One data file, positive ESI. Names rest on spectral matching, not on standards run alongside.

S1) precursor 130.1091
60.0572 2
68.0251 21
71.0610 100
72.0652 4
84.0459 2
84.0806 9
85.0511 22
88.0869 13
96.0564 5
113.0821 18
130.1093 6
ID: C4H12N5+; most likely C4H11N5 as [M+H]+. No structure assigned. Likely class: Organonitrogen compounds. It comes off at 16 s.

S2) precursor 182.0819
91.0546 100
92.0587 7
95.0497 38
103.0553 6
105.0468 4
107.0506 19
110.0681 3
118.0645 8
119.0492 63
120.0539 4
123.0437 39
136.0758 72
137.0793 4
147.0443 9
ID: Putatively Tyrosine (C9H11NO3, [M+H]+): NC(Cc1ccc(O)cc1)C(=O)O The spectrum does not separate it from 3-Hydroxyphenylalanine (NC(Cc1cccc(O)c1)C(=O)O). Class: Carboxylic acids and derivatives. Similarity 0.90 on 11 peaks. It comes off at 21 s.

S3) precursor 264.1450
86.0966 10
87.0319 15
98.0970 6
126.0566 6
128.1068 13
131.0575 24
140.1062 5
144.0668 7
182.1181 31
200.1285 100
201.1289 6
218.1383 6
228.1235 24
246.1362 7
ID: C11H22NO6+; most likely C11H21NO6 as [M+H]+. No structure assigned. Likely class: Carboxylic acids and derivatives. It comes off at 24 s.
Possible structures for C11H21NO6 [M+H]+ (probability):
CC(C)CC(NCC(=O)C(O)C(O)CO)C(=O)O 0.19
CC(C)CC(NCC1(O)OCC(O)C1O)C(=O)O (in silico) 0.16
other 0.65

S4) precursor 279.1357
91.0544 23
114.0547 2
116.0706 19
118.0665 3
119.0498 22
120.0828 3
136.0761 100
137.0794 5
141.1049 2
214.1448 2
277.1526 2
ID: C14H18N2O4, [M+H]+: tyrosyl-proline or an isomer (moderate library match). NC(Cc1ccc(O)cc1)C(=O)N1CCCC1C(=O)O. Compound class: Carboxylic acids and derivatives. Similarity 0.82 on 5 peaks. It comes off at 39 s.

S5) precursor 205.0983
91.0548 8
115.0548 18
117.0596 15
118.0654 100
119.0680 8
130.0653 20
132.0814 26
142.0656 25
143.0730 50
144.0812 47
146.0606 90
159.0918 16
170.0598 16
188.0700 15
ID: Putatively Tryptophan (C11H12N2O2, [M+H]+): C(c1c[nH]c2ccccc12)C(N)C(=O)O. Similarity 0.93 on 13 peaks. It comes off at 53 s.

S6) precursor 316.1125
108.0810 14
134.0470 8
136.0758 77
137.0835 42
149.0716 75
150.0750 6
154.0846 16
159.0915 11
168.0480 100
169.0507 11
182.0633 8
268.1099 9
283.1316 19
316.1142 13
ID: Putatively Omeprazole 4-desmethylthioether (C16H17N3O2S, [M+H]+): COc1ccc2[nH]c(SCc3ncc(C)c(O)c3C)nc2c1. Belongs to Organoheterocyclic compounds / Benzimidazoles. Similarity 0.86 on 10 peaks. It comes off at 189 s.

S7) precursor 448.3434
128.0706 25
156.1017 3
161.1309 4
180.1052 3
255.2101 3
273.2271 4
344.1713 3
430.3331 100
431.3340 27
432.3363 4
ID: Composition C27H46NO4+; not identified further. Likely class: Steroids and steroid derivatives. It comes off at 254 s.

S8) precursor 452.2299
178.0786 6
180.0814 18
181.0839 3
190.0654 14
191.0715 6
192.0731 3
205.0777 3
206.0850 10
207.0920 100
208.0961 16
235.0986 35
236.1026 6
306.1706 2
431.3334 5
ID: C24H29N5O4, seen as [M+H]+. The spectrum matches Valeryl-4-hydroxyvalsartan, CC(O)CCC(=O)N(Cc1ccc(-c2ccccc2-c2nn[nH]n2)cc1)C(C(=O)O)C(C)C (MSI level 2). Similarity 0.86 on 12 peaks. It comes off at 263 s.

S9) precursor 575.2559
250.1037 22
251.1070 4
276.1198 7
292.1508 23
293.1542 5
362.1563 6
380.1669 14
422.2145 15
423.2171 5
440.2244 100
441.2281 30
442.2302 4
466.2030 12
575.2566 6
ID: [M+H]+ of C33H35FN2O6. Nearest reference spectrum para-Hydroxyatorvastatin, c1cc(F)ccc1-c1c(-c2ccccc2)c(C(=O)Nc2ccc(O)cc2)c(C(C)C)n1CCC(O)CC(O)CC(=O)O; the fit is partial, so an isomer is as likely. The spectrum does not separate it from ortho-Hydroxyatorvastatin (CC(C)c1c(C(=O)Nc2ccccc2O)c(-c2ccccc2)c(-c2ccc(F)cc2)n1CCC(O)CC(O)CC(=O)O). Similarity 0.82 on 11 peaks. It comes off at 299 s.

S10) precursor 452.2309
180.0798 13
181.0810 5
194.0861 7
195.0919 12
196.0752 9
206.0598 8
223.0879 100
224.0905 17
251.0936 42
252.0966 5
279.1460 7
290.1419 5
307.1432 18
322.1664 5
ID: C24H30N5O4+; most likely C24H29N5O4 as [M+H]+. No structure assigned. Likely class: Carboxylic acids and derivatives. It comes off at 303 s.
Possible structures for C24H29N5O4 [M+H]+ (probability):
CCCCC(=O)N(Cc1ccc(-c2ccccc2-c2nn[nH]n2)c(O)c1)C(C(=O)O)C(C)C (in silico) 0.09
Valeryl-4-hydroxyvalsartan, CC(O)CCC(=O)N(Cc1ccc(-c2ccccc2-c2nn[nH]n2)cc1)C(C(=O)O)C(C)C 0.04
other 0.87

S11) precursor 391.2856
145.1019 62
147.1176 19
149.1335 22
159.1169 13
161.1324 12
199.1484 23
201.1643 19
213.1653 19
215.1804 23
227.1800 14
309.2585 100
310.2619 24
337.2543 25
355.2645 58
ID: Putatively 12-Ketolithocholic acid (C24H38O4, [M+H]+): C12CC(=O)C3(C)C(C(C)CCC(=O)O)CCC3C1CCC1CC(O)CCC12C. Compound class: Lipids and lipid-like molecules > Steroids and steroid derivatives. It comes off at 338 s.

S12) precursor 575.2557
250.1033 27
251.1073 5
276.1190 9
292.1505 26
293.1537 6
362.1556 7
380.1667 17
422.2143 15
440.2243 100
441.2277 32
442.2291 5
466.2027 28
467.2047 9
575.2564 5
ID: Tentative: para-Hydroxyatorvastatin (C33H35FN2O6, [M+H]+), CC(C)c1c(C(=O)Nc2ccc(O)cc2)c(-c2ccccc2)c(-c2ccc(F)cc2)n1CCC(O)CC(O)CC(=O)O, or a close isomer. The spectrum does not separate it from ortho-Hydroxyatorvastatin (CC(C)c1c(C(=O)Nc2ccccc2O)c(-c2ccccc2)c(-c2ccc(F)cc2)n1CCC(O)CC(O)CC(=O)O). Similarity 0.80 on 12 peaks. It comes off at 343 s.

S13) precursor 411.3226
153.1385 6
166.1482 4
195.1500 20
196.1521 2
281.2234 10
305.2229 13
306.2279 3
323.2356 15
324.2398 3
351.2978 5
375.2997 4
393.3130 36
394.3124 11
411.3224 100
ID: Best ion formula, uncertain: C23H43N2O4+. It comes off at 343 s.
Possible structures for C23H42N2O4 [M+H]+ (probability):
CCNCC(O)(CCCCCCCC1CC=[N+]2C(CCC(O)C2C)C1)CC(=O)[O-] 0.15
other 0.85

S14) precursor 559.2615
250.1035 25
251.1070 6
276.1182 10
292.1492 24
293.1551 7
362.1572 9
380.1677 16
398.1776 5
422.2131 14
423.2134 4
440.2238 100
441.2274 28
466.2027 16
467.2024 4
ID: C33H36FN2O5+; most likely C33H35FN2O5 as [M+H]+. No structure assigned. Likely class: Pyrroles. It comes off at 353 s.

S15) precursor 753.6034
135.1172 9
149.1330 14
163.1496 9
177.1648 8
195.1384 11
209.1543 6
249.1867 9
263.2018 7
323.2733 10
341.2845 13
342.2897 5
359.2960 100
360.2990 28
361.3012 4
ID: Composition C48H81O6+; not identified further. Likely class: Steroids and steroid derivatives. It comes off at 414 s.

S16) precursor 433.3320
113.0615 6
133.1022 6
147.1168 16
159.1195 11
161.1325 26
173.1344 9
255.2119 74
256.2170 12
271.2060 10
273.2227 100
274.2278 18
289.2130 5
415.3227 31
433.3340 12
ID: Composition C27H45O4+; not identified further. It comes off at 416 s.

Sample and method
Organism: Homo sapiens
MS platform: impact
Run details: material: feces; clinical group: ulcerative colitis; treatment: surgery (ileocolonic resection or colectomy)
Project: SEED Grants - IBD Fecal
